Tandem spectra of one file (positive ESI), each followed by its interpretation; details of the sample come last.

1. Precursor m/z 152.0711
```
(110.0597, 1.00) <C6H8NO+ loss of C2H2O>
(92.0494, 0.23) <C6H6N+ loss of C2H4O2>
(93.0335, 0.22) <C6H5O+ (piece *c1ccc(O)cc1)>
(109.0527, 0.14)
(65.0390, 0.13) <C5H5+ loss of C3H5NO2>
(121.0385, 0.10)
(111.0437, 0.09) <C6H7O2+ loss of C2H3N>
(152.0712, 0.09) <C8H10NO2+ (precursor)>
(82.0654, 0.06) <C5H8N+ loss of C3H2O2>
(111.0649, 0.05)
(93.0561, 0.05)
```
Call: Acetaminophen, CC(=O)Nc1ccc(O)cc1; C8H9NO2, [M+H]+. No standard was run. Estimated probability 0.94. Retention time: 0.7 min.
Possible structures for C8H9NO2 [M+H]+ (probability): Acetaminophen, CC(=O)Nc1ccc(O)cc1, p=0.94; none of these, p=0.06

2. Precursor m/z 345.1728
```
(105.0344, 1.00) <C7H5O+>
(163.0762, 0.99) <C10H11O2+ loss of C10H14O3>
(137.0599, 0.48) <C8H9O2+>
(245.0717, 0.23)
(164.0813, 0.14)
(227.0606, 0.13)
(263.0831, 0.11)
(181.0509, 0.11) <C9H9O4+ loss of C11H16O>
(319.1086, 0.09)
(191.0376, 0.06)
(133.0650, 0.06) <C9H9O+>
(167.0711, 0.06) <C9H11O3+ loss of C11H14O2>
(131.0498, 0.05) <C9H7O+>
(106.0368, 0.05)
(135.0808, 0.05) <C9H11O+>
(151.0732, 0.04)
(165.0917, 0.04) <C10H13O2+ loss of C10H12O3>
(209.0485, 0.04)
```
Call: The ion is C20H25O5+. Estimated probability 1.00. Retention time: 3.4 min.
Possible structures (probability): COc1cc(CCC(O)CC(=O)CCc2ccc(O)cc2)ccc1O as [M+H]+, p=0.06; Secoisolariciresinol, COc1cc(CC(CO)C(CO)Cc2ccc(O)c(OC)c2)ccc1O as [M+H-H2O]+, p=0.04; none of these, p=0.90

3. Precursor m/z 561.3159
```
(227.1233, 1.00)
(189.1088, 0.71)
(125.0937, 0.56)
(373.2159, 0.52)
(157.0830, 0.46)
(245.1343, 0.44)
(355.2059, 0.43)
(171.0983, 0.40)
(213.1077, 0.38)
(175.0933, 0.35)
(543.3087, 0.32) <C32H37F2N6+ loss of H2O>
(401.2082, 0.31)
(525.2969, 0.30)
(387.2313, 0.29)
(369.2207, 0.25)
(111.0783, 0.22)
(97.0990, 0.21)
(231.1189, 0.18)
(228.1281, 0.17)
(559.3058, 0.16)
(153.0867, 0.15)
(383.2013, 0.14)
(374.2163, 0.13)
(544.3114, 0.13)
(415.2236, 0.12)
(143.1045, 0.12)
(397.2164, 0.12)
(139.0723, 0.11)
```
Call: Ion C32H39F2N6O+; neutral C32H38F2N6O, RDBE 16; structure open. Retention time: 5.5 min.

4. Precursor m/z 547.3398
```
(125.0939, 1.00)
(387.2319, 0.79)
(337.0989, 0.74) <C12H11F2N8O2+>
(227.1247, 0.63)
(189.1087, 0.62)
(171.0984, 0.56)
(545.3422, 0.44)
(217.1408, 0.43)
(245.1333, 0.40)
(143.1048, 0.36)
(369.2209, 0.33)
(97.1000, 0.32)
(359.2359, 0.30)
(529.3257, 0.29) <C27H39F2N8O+ loss of H2O>
(338.0999, 0.18)
(388.2403, 0.18)
(107.0834, 0.14) <C3H11N2O2+>
(295.1820, 0.14)
(267.1876, 0.13)
(153.0886, 0.12)
(233.0799, 0.12)
(545.2620, 0.12)
(511.3174, 0.11) <C27H37F2N8+ loss of 2 H2O>
(109.0987, 0.11)
(277.1750, 0.10)
(530.3329, 0.09)
(155.1030, 0.09)
(237.1088, 0.09)
```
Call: Best formula C27H40F2N8O2 as [M+H]+; not identified further. Retention time: 5.6 min.

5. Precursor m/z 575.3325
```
(227.1241, 1.00)
(189.1085, 0.93)
(125.0936, 0.79)
(387.2315, 0.78)
(369.2202, 0.56)
(171.0987, 0.53)
(245.1341, 0.40)
(415.2248, 0.39)
(97.0991, 0.27)
(557.3226, 0.26) <C28H39F2N8O2+ loss of H2O>
(539.3120, 0.22) <C28H37F2N8O+ loss of 2 H2O>
(153.0882, 0.19)
(388.2339, 0.18)
(228.1264, 0.14)
(397.2153, 0.14)
(143.1038, 0.13)
(370.2248, 0.10)
(190.1124, 0.09)
(107.0833, 0.09) <C3H11N2O2+>
(416.2300, 0.08)
(337.0995, 0.07) <C12H11F2N8O2+>
(540.3165, 0.07)
(558.3259, 0.07)
(126.0964, 0.07)
(261.1066, 0.07)
(277.1754, 0.06)
(295.1864, 0.06)
(83.0829, 0.06)
```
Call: Formula C28H40F2N8O3 ([M+H]+), rings plus double bonds: 12. No structure assigned. Retention time: 5.7 min.

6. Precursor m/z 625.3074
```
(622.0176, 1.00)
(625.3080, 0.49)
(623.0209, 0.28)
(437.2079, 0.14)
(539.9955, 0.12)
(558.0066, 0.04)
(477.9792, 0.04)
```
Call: Unknown. Retention time: 5.8 min.

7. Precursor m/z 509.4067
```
(89.0596, 1.00)
(133.0866, 0.93)
(177.1129, 0.34)
(85.1014, 0.25) <C6H13+>
(296.1946, 0.23)
(71.0862, 0.15) <C5H11+>
(327.2039, 0.10) <C14H31O8+ loss of C13H26>
(296.6975, 0.09)
(274.1809, 0.09)
(134.0901, 0.07)
(183.2112, 0.06) <C13H27+>
(283.1774, 0.06) <C12H27O7+>
(90.0630, 0.06)
(99.1170, 0.06) <C7H15+>
(117.0917, 0.06) <C6H13O2+>
(127.1491, 0.05) <C9H19+>
(87.0440, 0.05) <C4H7O2+>
(475.2725, 0.04)
(113.1326, 0.04) <C8H17+>
```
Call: Ion C27H57O8+, likely [M+H]+ of C27H56O8; structure open. Estimated probability 0.97. Retention time: 7.5 min.
Possible structures for C27H56O8 [M+H]+ (probability): CCCCCCCCCCCCCOCCOCCOCCOCCOCCOCCOCCO, p=0.13; CC(C)CCCCCCCCCCOCCOCCOCCOCCOCCOCCOCCO, p=0.09; none of these, p=0.78

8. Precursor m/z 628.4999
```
(133.0858, 1.00) <C6H13O3+>
(89.0598, 0.57) <C4H9O2+>
(177.1133, 0.50) <C8H17O4+>
(415.2543, 0.21) <C18H39O10+>
(628.5015, 0.20) <C32H70NO10+ (precursor)>
(611.4740, 0.17) <C32H67O10+ loss of NH3>
(197.2266, 0.14) <C14H29+>
(221.1371, 0.11)
(85.1010, 0.11) <C6H13+>
(285.2808, 0.10) <C18H37O2+>
(337.1055, 0.09)
(134.0883, 0.09)
(127.1476, 0.07) <C9H19+>
(612.4721, 0.07)
(99.1165, 0.06) <C7H15+>
(178.1159, 0.06)
(141.1634, 0.06) <C10H21+>
(329.3069, 0.06) <C20H41O3+>
(625.4302, 0.05)
(117.0916, 0.05) <C6H13O2+>
(71.0862, 0.04) <C5H11+>
(87.0438, 0.04) <C4H7O2+>
(175.0978, 0.04) <C8H15O4+>
(327.2049, 0.04)
```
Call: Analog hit: Polidocanol | CCCCCCCCCCCCOCCOCCOCCOCCOCCOCCOCCOCCOCCO | [M+NH4]+ | delta +28.0313 | +C2H4. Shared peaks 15, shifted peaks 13. Formula C32H66O10, [M+NH4]+. Reads as C2H4 more (chain two carbons longer, or two methyls). The scaffold is a hypothesis. Retention time: 7.8 min.

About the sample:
Organism: Homo sapiens
Instrument: maXis
Preparation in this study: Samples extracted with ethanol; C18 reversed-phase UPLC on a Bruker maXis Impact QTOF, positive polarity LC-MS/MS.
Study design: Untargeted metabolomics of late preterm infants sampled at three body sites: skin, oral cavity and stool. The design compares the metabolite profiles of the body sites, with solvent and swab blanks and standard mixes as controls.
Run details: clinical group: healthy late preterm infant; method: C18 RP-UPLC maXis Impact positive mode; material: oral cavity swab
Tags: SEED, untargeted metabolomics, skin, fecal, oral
